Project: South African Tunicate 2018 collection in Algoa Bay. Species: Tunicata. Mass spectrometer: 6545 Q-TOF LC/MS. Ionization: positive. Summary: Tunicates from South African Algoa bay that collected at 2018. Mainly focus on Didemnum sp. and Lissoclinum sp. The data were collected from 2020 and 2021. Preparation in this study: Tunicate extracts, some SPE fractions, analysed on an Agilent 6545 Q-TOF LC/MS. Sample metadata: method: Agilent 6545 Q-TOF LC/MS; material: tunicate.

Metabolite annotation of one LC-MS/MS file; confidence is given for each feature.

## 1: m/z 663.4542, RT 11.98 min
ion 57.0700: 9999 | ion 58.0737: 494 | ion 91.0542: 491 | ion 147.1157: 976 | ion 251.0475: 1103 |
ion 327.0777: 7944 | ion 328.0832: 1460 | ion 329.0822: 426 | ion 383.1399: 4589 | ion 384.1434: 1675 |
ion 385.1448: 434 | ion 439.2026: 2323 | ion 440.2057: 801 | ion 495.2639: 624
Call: C42H64O4P+; most likely C42H63O4P as [M+H]+. No structure assigned. Likely class: Organic phosphoric acids and derivatives. (p = 0.96).
Structure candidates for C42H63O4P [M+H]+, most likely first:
Tris(2,4-di-tert-butylphenyl)phosphate, CC(C)(C)c1ccc(OP(=O)(Oc2ccc(C(C)(C)C)cc2C(C)(C)C)Oc2ccc(C(C)(C)C)cc2C(C)(C)C)c(C(C)(C)C)c1, p=47%
tris[2-(2,4,4-trimethylpentan-2-yl)phenyl] phosphate, CC(C)(C)CC(C)(C)c1ccccc1OP(=O)(Oc1ccccc1C(C)(C)CC(C)(C)C)Oc1ccccc1C(C)(C)CC(C)(C)C, p=5%
other, p=48%
Peak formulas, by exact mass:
495.2639: C30H40O4P+
439.2026: C26H32O4P+
383.1399: C22H24O4P+
147.1157: C11H15+
91.0542: C7H7+
57.0700: C4H9+

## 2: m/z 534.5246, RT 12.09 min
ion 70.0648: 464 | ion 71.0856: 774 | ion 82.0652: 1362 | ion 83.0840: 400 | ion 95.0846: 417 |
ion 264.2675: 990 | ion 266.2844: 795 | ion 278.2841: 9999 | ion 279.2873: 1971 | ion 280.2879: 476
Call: C35H68NO2+; most likely C35H69NO3 as [M+H-H2O]+. No structure assigned. Likely class: Sphingolipids. (p = 0.97).
Peak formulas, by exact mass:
278.2841: C19H36N+
264.2675: C18H34N+
95.0846: C7H11+
82.0652: C5H8N+
71.0856: C5H11+
70.0648: C4H8N+

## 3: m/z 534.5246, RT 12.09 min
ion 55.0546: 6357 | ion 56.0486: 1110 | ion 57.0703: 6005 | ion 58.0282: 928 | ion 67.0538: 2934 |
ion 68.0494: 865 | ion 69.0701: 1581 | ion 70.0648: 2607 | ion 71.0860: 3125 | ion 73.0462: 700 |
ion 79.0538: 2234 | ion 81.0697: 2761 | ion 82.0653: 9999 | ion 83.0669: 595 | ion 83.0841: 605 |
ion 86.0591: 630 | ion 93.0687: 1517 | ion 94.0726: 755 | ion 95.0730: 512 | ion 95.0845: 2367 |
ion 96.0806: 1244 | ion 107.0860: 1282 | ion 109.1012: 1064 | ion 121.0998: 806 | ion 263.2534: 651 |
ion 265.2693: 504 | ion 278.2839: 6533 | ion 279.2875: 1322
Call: C35H68NO2+; most likely C35H69NO3 as [M+H-H2O]+. No structure assigned. Likely class: Sphingolipids. (p = 0.93).
Peak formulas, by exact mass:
278.2839: C19H36N+
121.0998: C9H13+
109.1012: C8H13+
107.0860: C8H11+
96.0806: C6H10N+
95.0845: C7H11+
93.0687: C7H9+
86.0591: C4H8NO+
82.0653: C5H8N+
81.0697: C6H9+
79.0538: C6H7+
71.0860: C5H11+
70.0648: C4H8N+
69.0701: C5H9+
68.0494: C4H6N+
67.0538: C5H7+
58.0282: C2H4NO+
57.0703: C4H9+
56.0486: C3H6N+
55.0546: C4H7+

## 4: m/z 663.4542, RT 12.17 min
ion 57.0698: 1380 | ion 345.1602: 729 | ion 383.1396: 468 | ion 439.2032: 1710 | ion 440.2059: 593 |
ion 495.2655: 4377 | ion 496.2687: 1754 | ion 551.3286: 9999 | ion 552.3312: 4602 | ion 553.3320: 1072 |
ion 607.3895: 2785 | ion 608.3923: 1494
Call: Tris(2,4-di-tert-butylphenyl)phosphate, C42H63O4P, [M+H]+, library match (level 2). SMILES CC(C)(C)c1ccc(OP(=O)(Oc2ccc(C(C)(C)C)cc2C(C)(C)C)Oc2ccc(C(C)(C)C)cc2C(C)(C)C)c(C(C)(C)C)c1.
Peak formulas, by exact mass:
607.3895: C38H56O4P+ (C4H8 lost)
551.3286: C34H48O4P+
495.2655: C30H40O4P+
439.2032: C26H32O4P+
383.1396: C22H24O4P+

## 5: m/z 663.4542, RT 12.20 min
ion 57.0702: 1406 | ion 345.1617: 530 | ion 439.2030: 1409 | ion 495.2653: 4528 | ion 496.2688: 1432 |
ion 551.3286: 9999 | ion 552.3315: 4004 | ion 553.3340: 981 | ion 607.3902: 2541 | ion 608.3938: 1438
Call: Tris(2,4-di-tert-butylphenyl)phosphate, C42H63O4P, [M+H]+, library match (level 2). SMILES CC(C)(C)c1ccc(OP(=O)(Oc2ccc(C(C)(C)C)cc2C(C)(C)C)Oc2ccc(C(C)(C)C)cc2C(C)(C)C)c(C(C)(C)C)c1.
Peak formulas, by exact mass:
608.3938: C38H57O4P+•
607.3902: C38H56O4P+ (C4H8 lost)
551.3286: C34H48O4P+
495.2653: C30H40O4P+
439.2030: C26H32O4P+

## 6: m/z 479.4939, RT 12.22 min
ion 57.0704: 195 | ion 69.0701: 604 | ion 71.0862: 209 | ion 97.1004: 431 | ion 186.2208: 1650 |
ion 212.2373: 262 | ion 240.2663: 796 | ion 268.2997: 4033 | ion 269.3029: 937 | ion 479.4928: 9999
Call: C31H63N2O+; most likely C31H62N2O as [M+H]+. No structure assigned. (p = 0.91).
Structure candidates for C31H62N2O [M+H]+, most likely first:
CCCCCCCCC=CCCCCCCCCNC(=O)NCCCCCCCCCCCC (in silico), p=18%
other, p=82%
Peak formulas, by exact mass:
479.4928: precursor
268.2997: C18H38N+
240.2663: C16H34N+
212.2373: C14H30N+
186.2208: C12H28N+
97.1004: C7H13+
71.0862: C5H11+
69.0701: C5H9+
57.0704: C4H9+

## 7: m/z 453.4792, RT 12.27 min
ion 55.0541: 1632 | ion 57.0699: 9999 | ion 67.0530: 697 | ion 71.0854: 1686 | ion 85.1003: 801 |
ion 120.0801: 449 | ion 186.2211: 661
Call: Composition C29H61N2O+; not identified further. (p = 1.00).
Peak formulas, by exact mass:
186.2211: C12H28N+
85.1003: C6H13+
71.0854: C5H11+
67.0530: C5H7+
57.0699: C4H9+
55.0541: C4H7+

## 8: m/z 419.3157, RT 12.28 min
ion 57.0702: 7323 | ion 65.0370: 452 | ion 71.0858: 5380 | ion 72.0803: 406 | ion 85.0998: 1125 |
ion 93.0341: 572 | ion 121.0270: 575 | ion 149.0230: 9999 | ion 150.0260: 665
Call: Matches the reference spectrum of Diisononyl phthalate. Formula C26H42O4, ion [M+H]+, structure CC(C)CCCCCCOC(=O)c1ccccc1C(=O)OCCCCCCC(C)C. Isomers are not excluded. Class: Benzene and substituted derivatives.
Peak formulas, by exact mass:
149.0230: C8H5O3+
121.0270: C7H5O2+
71.0858: C5H11+
57.0702: C4H9+

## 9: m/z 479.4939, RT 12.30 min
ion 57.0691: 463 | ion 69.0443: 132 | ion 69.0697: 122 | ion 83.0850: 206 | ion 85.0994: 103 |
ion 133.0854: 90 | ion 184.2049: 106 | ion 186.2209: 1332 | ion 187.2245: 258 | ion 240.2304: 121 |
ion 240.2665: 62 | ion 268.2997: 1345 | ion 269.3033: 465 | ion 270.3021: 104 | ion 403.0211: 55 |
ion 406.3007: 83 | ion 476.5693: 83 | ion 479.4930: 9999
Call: C31H63N2O+; most likely C31H62N2O as [M+H]+. No structure assigned. (p = 0.92).
Structure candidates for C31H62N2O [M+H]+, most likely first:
CCCCCCCCC=CCCCCCCCCNC(=O)NCCCCCCCCCCCC (in silico), p=18%
other, p=82%
Peak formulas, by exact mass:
479.4930: precursor
268.2997: C18H38N+
240.2665: C16H34N+
240.2304: C15H30NO+
186.2209: C12H28N+
184.2049: C12H26N+
83.0850: C6H11+
69.0697: C5H9+
69.0443: C3H5N2+
57.0691: C4H9+

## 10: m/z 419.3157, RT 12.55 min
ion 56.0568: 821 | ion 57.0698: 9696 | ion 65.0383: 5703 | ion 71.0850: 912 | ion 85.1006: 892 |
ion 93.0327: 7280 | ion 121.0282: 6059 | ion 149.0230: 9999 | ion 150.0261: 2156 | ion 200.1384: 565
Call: Diisononyl phthalate, C26H42O4, [M+H]+, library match (level 2). SMILES CC(C)CCCCCCOC(=O)c1ccccc1C(=O)OCCCCCCC(C)C Regioisomers cannot be ruled out by MS2. (Benzene and substituted derivatives).
Peak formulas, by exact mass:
149.0230: C8H5O3+
121.0282: C7H5O2+
93.0327: C6H5O+
85.1006: C6H13+
65.0383: C5H5+
57.0698: C4H9+

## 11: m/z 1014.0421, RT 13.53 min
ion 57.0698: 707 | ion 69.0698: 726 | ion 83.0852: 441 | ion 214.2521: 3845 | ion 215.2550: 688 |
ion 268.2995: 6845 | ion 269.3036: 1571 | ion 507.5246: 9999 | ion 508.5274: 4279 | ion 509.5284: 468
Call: C66H133N4O2+; most likely C33H66N2O as [2M+H]+. No structure assigned. This ion alone may not settle the call. (p = 0.90).
Peak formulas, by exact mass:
507.5246: C33H67N2O+
268.2995: C18H38N+
214.2521: C14H32N+
83.0852: C6H11+
69.0698: C5H9+
57.0698: C4H9+

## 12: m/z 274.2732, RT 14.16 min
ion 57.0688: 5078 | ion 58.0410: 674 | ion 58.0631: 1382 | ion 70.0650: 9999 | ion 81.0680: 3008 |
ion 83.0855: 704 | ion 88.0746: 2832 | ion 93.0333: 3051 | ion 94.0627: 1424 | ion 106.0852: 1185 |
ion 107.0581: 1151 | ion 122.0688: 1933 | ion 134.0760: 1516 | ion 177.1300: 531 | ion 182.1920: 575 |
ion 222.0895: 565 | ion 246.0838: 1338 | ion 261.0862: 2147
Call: C16H36NO2+; most likely C16H35NO2 as [M+H]+. No structure assigned. (p = 0.94).
Structure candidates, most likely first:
Lauryldiethanolamine, CCCCCCCCCCCCN(CCO)CCO as [M+H]+, p=43%
Palmitic acid, CCCCCCCCCCCCCCCC(=O)O as [M+NH4]+, p=11%
other, p=46%
Peak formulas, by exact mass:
106.0852: C4H12NO2+
88.0746: C4H10NO+
83.0855: C6H11+
70.0650: C4H8N+
57.0688: C4H9+

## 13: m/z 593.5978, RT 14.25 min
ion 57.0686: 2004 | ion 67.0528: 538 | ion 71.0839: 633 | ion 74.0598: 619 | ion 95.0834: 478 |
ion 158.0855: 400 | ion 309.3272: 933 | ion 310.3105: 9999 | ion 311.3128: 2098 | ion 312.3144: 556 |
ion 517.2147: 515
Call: C38H77N2O2+; most likely C38H76N2O2 as [M+H]+. No structure assigned. Likely class: Fatty Acyls. (p = 0.94).
Structure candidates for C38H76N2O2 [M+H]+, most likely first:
CCCCCCCCCCCCCCCCCC(=O)NCCNC(=O)CCCCCCCCCCCCCCCCC, p=38%
CC(C)CCCCCCCCCCCCCCC(=O)NCCNC(=O)CCCCCCCCCCCCCCC(C)C, p=6%
N,N'-dihexadecylhexanediamide, CCCCCCCCCCCCCCCCNC(=O)CCCCC(=O)NCCCCCCCCCCCCCCCC, p=5%
other, p=51%
Peak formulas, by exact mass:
310.3105: C20H40NO+
74.0598: C3H8NO+

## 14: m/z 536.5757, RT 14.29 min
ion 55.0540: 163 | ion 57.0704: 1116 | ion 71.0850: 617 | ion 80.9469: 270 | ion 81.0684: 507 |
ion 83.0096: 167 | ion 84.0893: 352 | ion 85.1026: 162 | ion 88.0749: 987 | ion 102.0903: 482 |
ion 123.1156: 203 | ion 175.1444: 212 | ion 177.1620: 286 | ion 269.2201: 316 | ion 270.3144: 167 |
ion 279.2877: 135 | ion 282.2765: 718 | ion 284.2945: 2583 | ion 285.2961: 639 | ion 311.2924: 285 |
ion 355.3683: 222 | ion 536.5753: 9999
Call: C36H74NO+; most likely C36H73NO as [M+H]+. No structure assigned. Likely class: Fatty Acyls. (p = 0.93).
Structure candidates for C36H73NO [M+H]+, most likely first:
N-octadecyloctadecanamide, CCCCCCCCCCCCCCCCCCNC(=O)CCCCCCCCCCCCCCCCC, p=30%
CCCCCCCCCCCCCCCCCCNC(=O)CCCCCCCCCCCCCCC(C)C (in silico), p=5%
16-methyl-N-(16-methylheptadecyl)heptadecanamide, CC(C)CCCCCCCCCCCCCCCNC(=O)CCCCCCCCCCCCCCC(C)C, p=5%
other, p=60%
Peak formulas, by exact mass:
536.5753: precursor
284.2945: C18H38NO+
282.2765: C18H36NO+
270.3144: C18H40N+
177.1620: C13H21+
123.1156: C9H15+
102.0903: C5H12NO+
88.0749: C4H10NO+
71.0850: C5H11+
57.0704: C4H9+
55.0540: C4H7+

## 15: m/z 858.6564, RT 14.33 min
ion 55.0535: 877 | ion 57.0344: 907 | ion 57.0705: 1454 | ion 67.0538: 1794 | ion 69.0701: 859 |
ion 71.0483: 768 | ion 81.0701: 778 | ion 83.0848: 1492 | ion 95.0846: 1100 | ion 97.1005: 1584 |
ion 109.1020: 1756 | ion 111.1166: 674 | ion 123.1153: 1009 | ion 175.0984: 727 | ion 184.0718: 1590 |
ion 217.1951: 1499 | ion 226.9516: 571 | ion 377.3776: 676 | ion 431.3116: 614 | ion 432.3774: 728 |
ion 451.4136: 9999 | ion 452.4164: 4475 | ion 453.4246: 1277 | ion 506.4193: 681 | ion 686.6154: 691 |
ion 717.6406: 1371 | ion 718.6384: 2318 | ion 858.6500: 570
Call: Composition C48H93NO9P+; not identified further. (p = 0.91).
Peak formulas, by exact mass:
858.6500: precursor
718.6384: C46H87O3P+•
686.6154: C41H85NO4P+
506.4193: C31H56NO4+
451.4136: C29H55O3+
431.3116: C27H43O4+
377.3776: C26H49O+
217.1951: C16H25+
184.0718: C5H15NO4P+
123.1153: C9H15+
111.1166: C8H15+
97.1005: C7H13+
95.0846: C7H11+
83.0848: C6H11+
81.0701: C6H9+
71.0483: C4H7O+
69.0701: C5H9+
67.0538: C5H7+
57.0705: C4H9+
55.0535: C4H7+

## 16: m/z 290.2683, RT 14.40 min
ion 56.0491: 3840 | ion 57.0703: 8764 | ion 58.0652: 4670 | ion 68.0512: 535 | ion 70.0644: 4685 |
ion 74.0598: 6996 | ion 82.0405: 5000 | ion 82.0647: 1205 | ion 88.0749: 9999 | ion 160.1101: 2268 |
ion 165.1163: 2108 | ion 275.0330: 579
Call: Composition C16H36NO3+; not identified further. (p = 1.00).
Peak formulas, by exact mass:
88.0749: C4H10NO+
82.0647: C5H8N+
74.0598: C3H8NO+
70.0644: C4H8N+
58.0652: C3H8N+
57.0703: C4H9+
56.0491: C3H6N+

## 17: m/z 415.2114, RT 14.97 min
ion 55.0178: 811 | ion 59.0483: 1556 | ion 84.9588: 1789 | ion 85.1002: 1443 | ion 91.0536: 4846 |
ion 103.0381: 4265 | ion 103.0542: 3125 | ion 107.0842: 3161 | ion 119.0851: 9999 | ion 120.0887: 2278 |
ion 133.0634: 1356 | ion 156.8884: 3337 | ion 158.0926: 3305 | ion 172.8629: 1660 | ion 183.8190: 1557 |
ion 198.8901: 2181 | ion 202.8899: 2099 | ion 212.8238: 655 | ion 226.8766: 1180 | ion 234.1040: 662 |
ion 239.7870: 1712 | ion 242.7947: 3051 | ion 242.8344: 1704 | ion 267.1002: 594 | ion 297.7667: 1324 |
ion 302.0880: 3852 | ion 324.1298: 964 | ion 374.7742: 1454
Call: Composition C24H31O6+; not identified further. (p = 0.91).
Peak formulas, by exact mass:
267.1002: C17H15O3+
133.0634: C9H9O+
119.0851: C9H11+
107.0842: C8H11+
103.0542: C8H7+
103.0381: C4H7O3+
91.0536: C7H7+
85.1002: C6H13+
59.0483: C3H7O+
55.0178: C3H3O+

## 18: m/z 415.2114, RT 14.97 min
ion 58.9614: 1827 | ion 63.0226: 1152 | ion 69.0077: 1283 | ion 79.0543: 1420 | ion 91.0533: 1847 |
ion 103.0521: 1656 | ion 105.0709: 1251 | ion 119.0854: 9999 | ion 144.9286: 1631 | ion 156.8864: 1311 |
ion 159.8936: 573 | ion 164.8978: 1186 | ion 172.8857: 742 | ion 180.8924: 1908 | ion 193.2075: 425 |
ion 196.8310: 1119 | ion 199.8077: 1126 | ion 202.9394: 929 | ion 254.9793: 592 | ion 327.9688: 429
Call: Composition C24H31O6+; not identified further. (p = 0.92).
Structure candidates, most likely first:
Schizandrin, COc1cc2c(c(OC)c1OC)-c1c(cc(OC)c(OC)c1OC)CC(C)(O)C(C)C2 as [M+H-H2O]+, p=20%
Dimethyldibenzylidene sorbitol, Cc1ccc(C2OC3COC(c4ccc(C)c(C)c4)OC3C(C(O)CO)O2)cc1C as [M+H]+, p=9%
CCc1ccc(C2OC3COC(c4ccc(CC)cc4)OC3C(C(O)CO)O2)cc1 as [M+H]+, p=7%
other, p=64%
Peak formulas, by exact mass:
119.0854: C9H11+
91.0533: C7H7+
79.0543: C6H7+
63.0226: C5H3+

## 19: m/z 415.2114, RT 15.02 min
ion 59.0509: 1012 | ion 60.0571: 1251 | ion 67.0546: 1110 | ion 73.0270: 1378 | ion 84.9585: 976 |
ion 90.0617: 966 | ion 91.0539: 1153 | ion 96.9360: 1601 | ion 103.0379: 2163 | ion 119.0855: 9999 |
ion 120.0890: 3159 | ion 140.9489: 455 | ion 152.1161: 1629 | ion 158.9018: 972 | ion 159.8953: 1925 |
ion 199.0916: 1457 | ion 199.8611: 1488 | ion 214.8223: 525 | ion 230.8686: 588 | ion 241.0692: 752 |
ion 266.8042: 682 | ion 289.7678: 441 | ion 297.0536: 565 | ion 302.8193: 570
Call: Composition C24H31O6+; not identified further. (p = 0.94).
Structure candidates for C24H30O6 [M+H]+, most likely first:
Dimethyldibenzylidene sorbitol, Cc1ccc(C2OC3COC(c4ccc(C)c(C)c4)OC3C(C(O)CO)O2)cc1C, p=16%
other, p=84%
Peak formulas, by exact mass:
241.0692: C11H13O6+
119.0855: C9H11+
103.0379: C4H7O3+
91.0539: C7H7+
67.0546: C5H7+

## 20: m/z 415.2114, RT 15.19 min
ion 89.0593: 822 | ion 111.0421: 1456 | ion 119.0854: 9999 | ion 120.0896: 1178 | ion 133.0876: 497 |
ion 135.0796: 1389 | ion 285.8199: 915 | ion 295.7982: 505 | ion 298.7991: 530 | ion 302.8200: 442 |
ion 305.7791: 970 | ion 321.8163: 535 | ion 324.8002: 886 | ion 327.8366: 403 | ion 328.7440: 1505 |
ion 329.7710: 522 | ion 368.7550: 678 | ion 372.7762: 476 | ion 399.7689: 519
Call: Composition C24H31O6+; not identified further. (p = 0.96).
Peak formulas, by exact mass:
135.0796: C9H11O+
119.0854: C9H11+
